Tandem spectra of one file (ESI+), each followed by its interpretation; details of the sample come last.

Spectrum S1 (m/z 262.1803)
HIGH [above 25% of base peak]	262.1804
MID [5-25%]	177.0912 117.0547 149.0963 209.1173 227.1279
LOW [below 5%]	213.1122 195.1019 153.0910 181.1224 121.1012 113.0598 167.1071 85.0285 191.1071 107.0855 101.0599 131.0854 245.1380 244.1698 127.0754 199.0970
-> Composition C16H24NO2+; not identified further. Confidence 0.99. Retention time: 5.4 min.
Peak formulas, by exact mass: m/z 85.0285 C4H5O2+; m/z 101.0599 C5H9O2+; m/z 107.0855 C8H11+; m/z 113.0598 C6H9O2+; m/z 127.0754 C7H11O2+; m/z 131.0854 C10H11+; m/z 149.0963 C10H13O+; m/z 153.0910 C9H13O2+; m/z 167.1071 C10H15O2+; m/z 177.0912 C11H13O2+; m/z 181.1224 C11H17O2+; m/z 191.1071 C12H15O2+; m/z 244.1698 C16H22NO+; m/z 262.1804 C16H24NO2+ (precursor)

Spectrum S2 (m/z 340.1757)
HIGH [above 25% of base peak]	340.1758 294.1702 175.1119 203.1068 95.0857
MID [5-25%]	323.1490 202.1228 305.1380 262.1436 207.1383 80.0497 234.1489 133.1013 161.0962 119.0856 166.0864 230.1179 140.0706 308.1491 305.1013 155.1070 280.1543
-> Composition C17H26NO6+; not identified further. Confidence 1.00. Retention time: 5.2 min.
Peak formulas, by exact mass: m/z 80.0497 C5H6N+; m/z 95.0857 C7H11+; m/z 119.0856 C9H11+; m/z 133.1013 C10H13+; m/z 140.0706 C7H10NO2+; m/z 155.1070 C9H15O2+; m/z 161.0962 C11H13O+; m/z 166.0864 C9H12NO2+; m/z 175.1119 C12H15O+; m/z 202.1228 C13H16NO+; m/z 203.1068 C13H15O2+; m/z 207.1383 C13H19O2+; m/z 230.1179 C14H16NO2+; m/z 234.1489 C14H20NO2+; m/z 262.1436 C15H20NO3+; m/z 280.1543 C15H22NO4+; m/z 294.1702 C16H24NO4+; m/z 305.1380 C17H21O5+; m/z 308.1491 C16H22NO5+; m/z 323.1490 C17H23O6+; m/z 340.1758 C17H26NO6+ (precursor)

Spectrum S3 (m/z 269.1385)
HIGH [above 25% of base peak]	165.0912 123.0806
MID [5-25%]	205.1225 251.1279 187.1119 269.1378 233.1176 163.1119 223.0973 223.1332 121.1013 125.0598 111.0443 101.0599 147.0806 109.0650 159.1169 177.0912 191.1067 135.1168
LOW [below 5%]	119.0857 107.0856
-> Composition C14H21O5+; not identified further. Confidence 1.00. Retention time: 5.3 min.
Peak formulas, by exact mass: m/z 101.0599 C5H9O2+; m/z 107.0856 C8H11+; m/z 109.0650 C7H9O+; m/z 111.0443 C6H7O2+; m/z 119.0857 C9H11+; m/z 123.0806 C8H11O+; m/z 125.0598 C7H9O2+; m/z 135.1168 C10H15+; m/z 147.0806 C10H11O+; m/z 159.1169 C12H15+; m/z 163.1119 C11H15O+; m/z 165.0912 C10H13O2+; m/z 177.0912 C11H13O2+; m/z 187.1119 C13H15O+; m/z 191.1067 C12H15O2+; m/z 205.1225 C13H17O2+; m/z 223.0973 C12H15O4+; m/z 223.1332 C13H19O3+; m/z 233.1176 C14H17O3+; m/z 251.1279 C14H19O4+; m/z 269.1378 C14H21O5+ (precursor)

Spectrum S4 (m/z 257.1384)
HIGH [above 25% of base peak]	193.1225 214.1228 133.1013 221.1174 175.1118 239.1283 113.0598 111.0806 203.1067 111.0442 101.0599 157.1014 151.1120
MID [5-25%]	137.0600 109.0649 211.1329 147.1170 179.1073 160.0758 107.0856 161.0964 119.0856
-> Composition C13H21O5+; not identified further. Confidence 1.00. Retention time: 5.3 min.
Peak formulas, by exact mass: m/z 101.0599 C5H9O2+; m/z 107.0856 C8H11+; m/z 109.0649 C7H9O+; m/z 111.0442 C6H7O2+; m/z 111.0806 C7H11O+; m/z 113.0598 C6H9O2+; m/z 119.0856 C9H11+; m/z 133.1013 C10H13+; m/z 137.0600 C8H9O2+; m/z 147.1170 C11H15+; m/z 151.1120 C10H15O+; m/z 157.1014 C12H13+; m/z 161.0964 C11H13O+; m/z 175.1118 C12H15O+; m/z 179.1073 C11H15O2+; m/z 193.1225 C12H17O2+; m/z 203.1067 C13H15O2+; m/z 211.1329 C12H19O3+; m/z 221.1174 C13H17O3+; m/z 239.1283 C13H19O4+

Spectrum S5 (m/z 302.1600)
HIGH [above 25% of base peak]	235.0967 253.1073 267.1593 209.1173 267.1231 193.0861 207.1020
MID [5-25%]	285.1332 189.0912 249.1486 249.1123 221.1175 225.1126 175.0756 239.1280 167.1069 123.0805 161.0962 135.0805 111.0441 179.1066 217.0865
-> Likely formula C14H20O6 ([M+NH4]+, ion C14H24NO6+). Confidence 0.99. Retention time: 5.4 min.
Peak formulas, by exact mass: m/z 111.0441 C6H7O2+; m/z 123.0805 C8H11O+; m/z 135.0805 C9H11O+; m/z 161.0962 C11H13O+; m/z 167.1069 C10H15O2+; m/z 175.0756 C11H11O2+; m/z 179.1066 C11H15O2+; m/z 189.0912 C12H13O2+; m/z 193.0861 C11H13O3+; m/z 207.1020 C12H15O3+; m/z 209.1173 C12H17O3+; m/z 217.0865 C13H13O3+; m/z 221.1175 C13H17O3+; m/z 225.1126 C12H17O4+; m/z 235.0967 C13H15O4+; m/z 239.1280 C13H19O4+; m/z 249.1123 C14H17O4+; m/z 253.1073 C13H17O5+; m/z 267.1231 C14H19O5+; m/z 285.1332 C14H21O6+

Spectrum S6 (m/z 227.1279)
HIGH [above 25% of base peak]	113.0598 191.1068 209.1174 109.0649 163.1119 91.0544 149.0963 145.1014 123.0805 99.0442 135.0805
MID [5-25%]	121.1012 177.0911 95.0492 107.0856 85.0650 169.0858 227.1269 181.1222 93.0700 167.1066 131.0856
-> Composition C12H19O4+; not identified further. Confidence 1.00. Retention time: 5.3 min.
Peak formulas, by exact mass: m/z 85.0650 C5H9O+; m/z 91.0544 C7H7+; m/z 93.0700 C7H9+; m/z 95.0492 C6H7O+; m/z 99.0442 C5H7O2+; m/z 107.0856 C8H11+; m/z 109.0649 C7H9O+; m/z 113.0598 C6H9O2+; m/z 123.0805 C8H11O+; m/z 131.0856 C10H11+; m/z 135.0805 C9H11O+; m/z 145.1014 C11H13+; m/z 149.0963 C10H13O+; m/z 163.1119 C11H15O+; m/z 167.1066 C10H15O2+; m/z 169.0858 C9H13O3+; m/z 177.0911 C11H13O2+; m/z 181.1222 C11H17O2+; m/z 191.1068 C12H15O2+; m/z 209.1174 C12H17O3+; m/z 227.1269 C12H19O4+ (precursor)

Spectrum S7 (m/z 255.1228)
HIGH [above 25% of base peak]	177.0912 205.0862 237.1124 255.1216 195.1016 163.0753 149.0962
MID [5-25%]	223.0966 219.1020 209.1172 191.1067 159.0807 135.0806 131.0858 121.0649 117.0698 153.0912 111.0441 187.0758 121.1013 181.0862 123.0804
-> Likely formula C13H18O5 ([M+H]+, ion C13H19O5+). Confidence 0.87. Retention time: 5.3 min.
Peak formulas, by exact mass: m/z 111.0441 C6H7O2+; m/z 117.0698 C9H9+; m/z 121.0649 C8H9O+; m/z 123.0804 C8H11O+; m/z 131.0858 C10H11+; m/z 135.0806 C9H11O+; m/z 149.0962 C10H13O+; m/z 153.0912 C9H13O2+; m/z 159.0807 C11H11O+; m/z 163.0753 C10H11O2+; m/z 177.0912 C11H13O2+; m/z 181.0862 C10H13O3+; m/z 187.0758 C12H11O2+; m/z 191.1067 C12H15O2+; m/z 195.1016 C11H15O3+; m/z 205.0862 C12H13O3+; m/z 209.1172 C12H17O3+; m/z 219.1020 C13H15O3+; m/z 223.0966 C12H15O4+; m/z 237.1124 C13H17O4+; m/z 255.1216 C13H19O5+ (precursor)

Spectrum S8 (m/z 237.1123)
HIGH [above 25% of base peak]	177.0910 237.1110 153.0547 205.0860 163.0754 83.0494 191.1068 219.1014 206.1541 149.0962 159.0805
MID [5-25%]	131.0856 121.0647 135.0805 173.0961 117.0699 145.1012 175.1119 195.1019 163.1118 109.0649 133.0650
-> Composition C13H17O4+; not identified further. Confidence 1.00. Retention time: 5.4 min.
Peak formulas, by exact mass: m/z 83.0494 C5H7O+; m/z 109.0649 C7H9O+; m/z 117.0699 C9H9+; m/z 121.0647 C8H9O+; m/z 131.0856 C10H11+; m/z 133.0650 C9H9O+; m/z 135.0805 C9H11O+; m/z 145.1012 C11H13+; m/z 149.0962 C10H13O+; m/z 153.0547 C8H9O3+; m/z 159.0805 C11H11O+; m/z 163.0754 C10H11O2+; m/z 163.1118 C11H15O+; m/z 173.0961 C12H13O+; m/z 175.1119 C12H15O+; m/z 177.0910 C11H13O2+; m/z 191.1068 C12H15O2+; m/z 195.1019 C11H15O3+; m/z 205.0860 C12H13O3+; m/z 219.1014 C13H15O3+; m/z 237.1110 C13H17O4+ (precursor)

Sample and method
Source given for the study: environmental samples
Method: laboratory 1
Extract: PPL solid-phase extraction
Material: algae extract 45% in marine DOM
Study: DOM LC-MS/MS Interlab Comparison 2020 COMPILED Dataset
